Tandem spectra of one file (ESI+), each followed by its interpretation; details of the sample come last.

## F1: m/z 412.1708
119.0471|0.05
123.0457|0.06
132.1011|0.06 = C6H14NO2+
136.0750|0.29 = C8H10NO+
137.0821|0.04
147.0494|0.07
165.0538|0.35 = C9H9O3+
182.0813|1.00 = C9H12NO3+
183.0827|0.12
233.1142|0.05
281.0785|0.05 = C17H13O4+
Which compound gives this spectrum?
Likely formula C18H25N3O8 ([M+H]+, ion C18H26N3O8+). Estimated probability 0.91. Elutes at 0.6 min.
Ranked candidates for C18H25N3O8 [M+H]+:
  Glu-Thr-Tyr, CC(O)C(NC(=O)C(N)CCC(=O)O)C(=O)NC(Cc1ccc(O)cc1)C(=O)O 0.10
  other 0.90

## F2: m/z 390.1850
86.0963|0.28 = C5H12N+
129.0681|0.05
130.0523|0.06
132.1006|1.00 = C6H14NO2+
133.1048|0.06
148.0583|0.04
197.0933|0.14 = C12H11N3+•
241.0797|0.11 = C10H13N2O5+
256.0903|0.04 = C10H14N3O5+
258.1060|0.05 = C10H16N3O5+
259.0937|0.27
260.1243|0.05
261.0923|0.09
What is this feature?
Likely formula C16H27N3O8 ([M+H]+, ion C16H28N3O8+). Estimated probability 0.93. Elutes at 0.7 min.

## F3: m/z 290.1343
85.0369|0.05
86.0602|0.05 = C4H8NO+
88.0359|0.04
116.0671|0.09
118.0865|1.00 = C5H12NO2+
119.0881|0.06
127.0499|0.49 = C5H7N2O2+
128.0339|0.07 = C5H6NO3+
129.1020|0.36 = C6H13N2O+
132.0638|0.05
144.0929|0.04
145.0604|0.51 = C5H9N2O3+
155.0433|0.09
157.0982|0.10
159.0266|0.04
171.0756|0.08 = C7H11N2O3+
173.0548|0.88 = C6H9N2O4+
175.1079|0.39 = C7H15N2O3+
187.1066|0.19 = C8H15N2O3+
215.1024|0.06 = C9H15N2O4+ (loss of C2H5NO2)
226.1188|0.74 = C10H16N3O3+ (loss of CH2O2 + H2O)
227.1188|0.10
244.1258|0.16
254.1148|0.10
255.1134|0.06
272.1233|0.33 = C11H18N3O5+ (loss of H2O)
273.1186|0.08
288.1575|0.10
290.1348|0.80 = C11H20N3O6+ precursor
Identity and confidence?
Likely formula C11H19N3O6 ([M+H]+, ion C11H20N3O6+). Estimated probability 0.98. Elutes at 0.7 min.
Ranked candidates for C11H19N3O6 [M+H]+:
  Asp-Gly-Val, CC(C)C(NC(=O)CNC(=O)C(N)CC(=O)O)C(=O)O 0.49
  other 0.51

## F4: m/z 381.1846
86.0949|0.07
109.0261|0.06
134.0422|0.11
140.0697|0.10 = C7H10NO2+
141.1111|0.05
142.0527|0.06
160.0577|0.09
164.1083|0.14
168.0634|0.05
168.1028|0.07
184.0606|0.10 = C8H10NO4+
189.0936|0.05
196.1347|0.14
198.1186|0.06
212.1270|0.22 = C11H18NO3+
219.1313|0.27
230.1379|0.38 = C11H20NO4+
232.1435|0.09
239.1844|0.07
243.1236|0.07
271.1363|0.06 = C10H23O8+
297.1412|0.63
298.1506|0.18 = C14H22N2O5+•
299.1573|0.09 = C14H23N2O5+ (loss of CH6O4)
309.1470|0.16
327.1588|0.18
340.6757|0.05
345.1202|0.06
345.1631|1.00 = C15H25N2O7+ (loss of 2 H2O)
346.1661|0.20
347.1328|0.05
363.1760|0.52 = C15H27N2O8+ (loss of H2O)
364.1912|0.08
365.1247|0.06
379.1628|0.10
381.1875|0.36 = C15H29N2O9+ precursor
What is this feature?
Likely formula C15H28N2O9 ([M+H]+, ion C15H29N2O9+). Likely class: Carboxylic acids and derivatives. Estimated probability 0.93. Elutes at 0.8 min.

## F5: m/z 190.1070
84.0805|0.05 = C5H10N+
85.0631|0.12
86.0969|0.06 = C5H12N+
102.0905|0.18 = C5H12NO+ (loss of C3H4O3)
144.1017|1.00 = C7H14NO2+ (loss of CH2O2)
148.0959|0.18 = C6H14NO3+ (loss of C2H2O)
190.1074|0.59 = C8H16NO4+ precursor
Best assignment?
The ion is C8H16NO4+. Estimated probability 1.00. Elutes at 1.0 min.

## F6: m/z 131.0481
84.9595|0.15
86.0941|0.14
103.0539|1.00 = C8H7+ (loss of CO)
104.0562|0.07
131.0481|0.42 = C9H7O+ precursor
Best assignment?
The ion is C9H7O+. Estimated probability 1.00. Elutes at 1.1 min.
Ranked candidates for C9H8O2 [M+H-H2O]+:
  Cinnamic acid, O=C(O)C=Cc1ccccc1 0.30
  other 0.70

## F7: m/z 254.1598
125.0687|0.06
130.0473|0.03
137.0451|0.38 = C5H5N4O+
154.0741|0.03
167.1177|0.16 = C9H15N2O+ (loss of C2H5N3O)
194.1259|0.08
195.1122|0.47 = C10H15N2O2+ (loss of CH5N3)
196.1143|0.05
237.1343|0.03 = C11H17N4O2+ (loss of NH3)
254.1607|1.00 = C11H20N5O2+ precursor
What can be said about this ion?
Likely formula C11H19N5O2 ([M+H]+, ion C11H20N5O2+). Likely class: Carboxylic acids and derivatives. Estimated probability 0.94. Elutes at 1.3 min.
Ranked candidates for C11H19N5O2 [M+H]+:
  Verpacamide A, NC(N)=NCCCC1NC(=O)C2CCCN2C1=O 0.51
  other 0.49

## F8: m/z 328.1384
85.0337|0.08
85.0848|0.08
91.0537|0.09 = C7H7+
97.0279|0.08 = C5H5O2+
122.0438|0.08 = C3H8NO4+
124.0860|0.10
130.0663|0.15
131.0361|0.07
131.9490|0.09
132.0828|0.10
144.0816|0.16
146.0607|0.08
150.9381|0.11
152.0649|0.10
158.0905|0.09
166.0864|0.32 = C9H12NO2+
178.0798|0.10
179.0500|0.11
182.0796|0.09 = C9H12NO3+
186.0899|0.10 = C12H12NO+
189.0867|0.10
202.0905|0.08
245.1739|0.09
246.0719|0.07
264.0919|0.08
264.1214|0.42 = C14H18NO4+ (loss of CH2O2 + H2O)
265.1205|0.12
281.1398|0.08
282.1355|0.10
284.0517|0.10
292.1132|0.26
310.1271|1.00 = C15H20NO6+ (loss of H2O)
311.1285|0.36
312.1354|0.10
317.1042|0.14
328.1367|0.16 = C15H22NO7+ precursor
Which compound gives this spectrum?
The ion is C15H22NO7+. Estimated probability 0.96. Elutes at 1.4 min.

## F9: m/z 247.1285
86.0957|0.45 = C5H12N+
132.1011|0.40 = C6H14NO2+
155.1175|0.07 = C8H15N2O+ (loss of C2H4O4)
201.1233|0.87 = C9H17N2O3+ (loss of CH2O2)
202.1257|0.10
229.1176|0.08 = C10H17N2O4+ (loss of H2O)
247.1286|1.00 = C10H19N2O5+ precursor
Identity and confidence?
The ion is C10H19N2O5+. Estimated probability 1.00. Elutes at 2.0 min.

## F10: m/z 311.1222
84.0430|0.15
106.0491|0.06
110.0220|0.05
116.0683|0.05
123.0407|0.10
132.0792|0.05
136.0754|0.69 = C8H10NO+
137.0765|0.15
145.0355|0.05
147.0430|0.13 = C9H7O2+
151.0731|0.06
152.0769|0.08
153.0801|0.05
159.0869|0.13
165.0548|0.56 = C9H9O3+
166.0577|0.24
178.0818|0.05
182.0795|1.00 = C9H12NO3+
183.0966|0.09
184.0630|0.06
190.0448|0.05
202.0832|0.17
221.0890|0.05
226.7931|0.06
246.1012|0.06
247.1109|0.05
248.0915|0.30 = C13H14NO4+ (loss of CH5NO2)
248.1294|0.05
253.0864|0.05
266.0894|0.07
267.0752|0.05
294.0900|0.08
302.1096|0.06
309.1061|0.07
309.1977|0.06
311.1210|0.59 = C14H19N2O6+ precursor
Best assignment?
Formula C14H18N2O6, ion [M+H]+. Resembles Glutamyltyrosine (NC(CCC(O)=NC(Cc1ccc(O)cc1)C(=O)O)C(=O)O) but not peak for peak; possibly an isomer. Class: Carboxylic acids and derivatives. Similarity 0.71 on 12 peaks. Elutes at 2.1 min.

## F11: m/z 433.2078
118.0648|0.04 = C8H8N+
144.0804|0.06 = C10H10N+
146.0597|0.22 = C9H8NO+
159.0913|0.05 = C10H11N2+
188.0703|1.00 = C11H10NO2+
189.0734|0.12
205.0968|0.87 = C11H13N2O2+
206.0997|0.08
Identity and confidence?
Likely formula C21H28N4O6 ([M+H]+, ion C21H29N4O6+). Estimated probability 0.97. Elutes at 2.3 min.

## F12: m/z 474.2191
86.0589|0.06 = C4H8NO+
86.0952|0.09 = C5H12N+
145.0610|0.05 = C5H9N2O3+
188.0719|0.04
189.0869|1.00 = C7H13N2O4+
190.0889|0.10
474.2209|0.15 = C19H32N5O9+ precursor
Best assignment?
The ion is C19H32N5O9+. Estimated probability 0.98. Elutes at 2.3 min.

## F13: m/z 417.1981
86.0592|0.05 = C4H8NO+
86.0958|0.66 = C5H12N+
132.0649|1.00 = C5H10NO3+
145.0600|0.08 = C5H9N2O3+
173.0546|0.16 = C6H9N2O4+
241.1163|0.04 = C11H17N2O4+
245.1489|0.11 = C11H21N2O4+
258.1440|0.37 = C11H20N3O4+
259.1462|0.05
286.1393|0.78 = C12H20N3O5+
287.1404|0.08
331.1315|0.05
417.1994|0.28 = C17H29N4O8+ precursor
Which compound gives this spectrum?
Likely formula C17H28N4O8 ([M+H]+, ion C17H29N4O8+). Likely class: Carboxylic acids and derivatives. Estimated probability 0.99. Elutes at 2.3 min.
Ranked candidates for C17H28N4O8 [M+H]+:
  CCC(C)C(NC(=O)C(CC(=O)O)NC(=O)CN)C(=O)N1CC(O)CC1C(=O)O (in silico) 0.07
  CC(C)CC(NC(=O)CNC(=O)C(N)CC(=O)O)C(=O)N1CC(O)CC1C(=O)O (in silico) 0.07
  CCC(C)C(NC(=O)CNC(=O)C(N)CC(=O)O)C(=O)N1CC(O)CC1C(=O)O (in silico) 0.04
  other 0.82

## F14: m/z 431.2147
86.0953|0.18 = C5H12N+
116.0696|0.43 = C5H10NO2+
126.0530|0.11 = C4H6N4O+•
130.0496|0.08 = C5H8NO3+
132.0644|0.58 = C5H10NO3+
132.1011|0.07 = C6H14NO2+
143.1191|0.09
169.0590|0.08 = C7H9N2O3+
171.0753|0.15 = C7H11N2O3+
187.0707|0.26 = C7H11N2O4+
189.0856|0.14 = C7H13N2O4+
197.1283|0.08 = C10H17N2O2+
199.0707|0.23 = C8H11N2O4+
201.1248|0.05
215.1388|0.39 = C10H19N2O3+
216.1405|0.07
217.0814|0.39 = C8H13N2O5+
245.1459|0.05
255.1345|0.05
270.1468|0.06 = C17H20NO2+
272.1619|0.16
282.1546|0.05 = C11H24NO7+
288.1498|0.07
298.1387|1.00 = C13H20N3O5+
299.1371|0.11 = C17H19N2O3+
300.1542|0.40 = C13H22N3O5+
301.1580|0.10
302.1698|0.08 = C13H24N3O5+
316.1500|0.88 = C13H22N3O6+
317.1549|0.12
345.1434|0.21
393.1634|0.12
411.1800|0.14
429.1533|0.06
429.2003|0.07
431.2145|0.79 = C18H31N4O8+ precursor
Identity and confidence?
Likely formula C18H30N4O8 ([M+H]+, ion C18H31N4O8+). Estimated probability 0.98. Elutes at 2.4 min.

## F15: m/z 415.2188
86.0595|0.12 = C4H8NO+
86.0954|0.86 = C5H12N+
127.0860|0.05 = C6H11N2O+
132.0650|1.00 = C5H10NO3+
143.0810|0.26 = C6H11N2O2+
143.1184|0.06
144.0844|0.05
145.0593|0.05 = C5H9N2O3+
171.0763|0.81 = C7H11N2O3+
172.0817|0.08
173.0566|0.16 = C9H7N3O+•
187.1068|0.05 = C8H15N2O3+
189.0888|0.04
245.1484|0.16 = C11H21N2O4+
256.1649|0.11 = C12H22N3O3+
258.1436|0.18 = C11H20N3O4+
284.1606|0.54
285.1635|0.08
286.1398|0.43
287.1409|0.06
395.1849|0.05
415.2177|0.85 = C18H31N4O7+ precursor
Which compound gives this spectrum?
Likely formula C18H30N4O7 ([M+H]+, ion C18H31N4O7+). Likely class: Carboxylic acids and derivatives. Estimated probability 0.94. Elutes at 2.4 min.
Ranked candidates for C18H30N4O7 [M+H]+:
  CC(C)CC(NC(=O)CNC(=O)C1CC(O)CN1)C(=O)N1CC(O)CC1C(=O)O (in silico) 0.07
  CC(=O)NC(C)C(=O)NCC(=O)NC(CC(C)C)C(=O)N1CC(O)CC1C(=O)O (in silico) 0.03
  other 0.90

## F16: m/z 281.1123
86.0615|0.06
120.0800|1.00 = C8H10N+
121.0829|0.07
136.0733|0.08
164.0940|0.12 = C9H12N2O+•
166.0864|0.67 = C9H12NO2+
167.0864|0.04
235.1076|0.42 = C12H15N2O3+ (loss of CH2O2)
236.1062|0.05
263.0990|0.10
279.1352|0.09
281.1105|0.64 = C13H17N2O5+ precursor
Identity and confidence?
The ion is C13H17N2O5+. Estimated probability 1.00. Elutes at 2.4 min.

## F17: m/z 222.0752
86.0953|0.05
94.0605|0.08
120.0832|0.04
125.0251|0.05
130.0657|0.73
131.0633|0.04
132.0431|0.62 = C8H6NO+ (loss of C3H6O3)
132.0782|0.04
133.0448|0.08
134.0567|0.05
146.0602|0.14 = C9H8NO+ (loss of C2H4O3)
147.0650|0.07
147.9760|0.04
148.0748|0.30 = C9H10NO+ (loss of C2H2O3)
149.0768|0.05
150.0562|0.05
158.0601|0.51 = C10H8NO+ (loss of CH2O2 + H2O)
159.0651|0.07
161.0768|0.06
162.0567|0.04
162.1120|0.05
163.1291|0.06
165.0545|0.04 = C9H9O3+ (loss of C2H3NO)
173.0657|0.04
176.0703|0.88 = C10H10NO2+ (loss of CH2O2)
177.0728|0.11
186.0566|0.09
196.1062|0.04
204.0646|0.24 = C11H10NO3+ (loss of H2O)
205.0386|0.04
205.0580|0.04
222.0757|1.00 = C11H12NO4+ precursor
What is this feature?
Likely formula C11H11NO4 ([M+H]+, ion C11H12NO4+). Estimated probability 0.93. Elutes at 2.5 min.

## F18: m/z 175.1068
86.0955|0.94 = C5H12N+ (loss of C2H3NO3)
129.1013|0.24 = C6H13N2O+ (loss of CH2O2)
132.1010|1.00 = C6H14NO2+ (loss of HNCO)
146.0412|0.04
175.1069|0.09 = C7H15N2O3+ precursor
Best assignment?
Likely formula C7H14N2O3 ([M+H]+, ion C7H15N2O3+). Likely class: Carboxylic acids and derivatives. Estimated probability 1.00. Elutes at 2.5 min.
Ranked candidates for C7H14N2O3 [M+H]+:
  CC(C)CC(NC(N)=O)C(=O)O 0.43
  2-(carbamoylamino)-3-methylpentanoic acid, CCC(C)C(NC(N)=O)C(=O)O 0.09
  other 0.48

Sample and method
Source: Homo sapiens
MS platform: maXis
Study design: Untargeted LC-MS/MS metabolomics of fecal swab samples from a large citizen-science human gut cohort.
Clinical group: unhealthy (not otherwise specified)
Material: feces
Extract: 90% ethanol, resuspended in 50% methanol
Data set: AmericanGut3K dataset
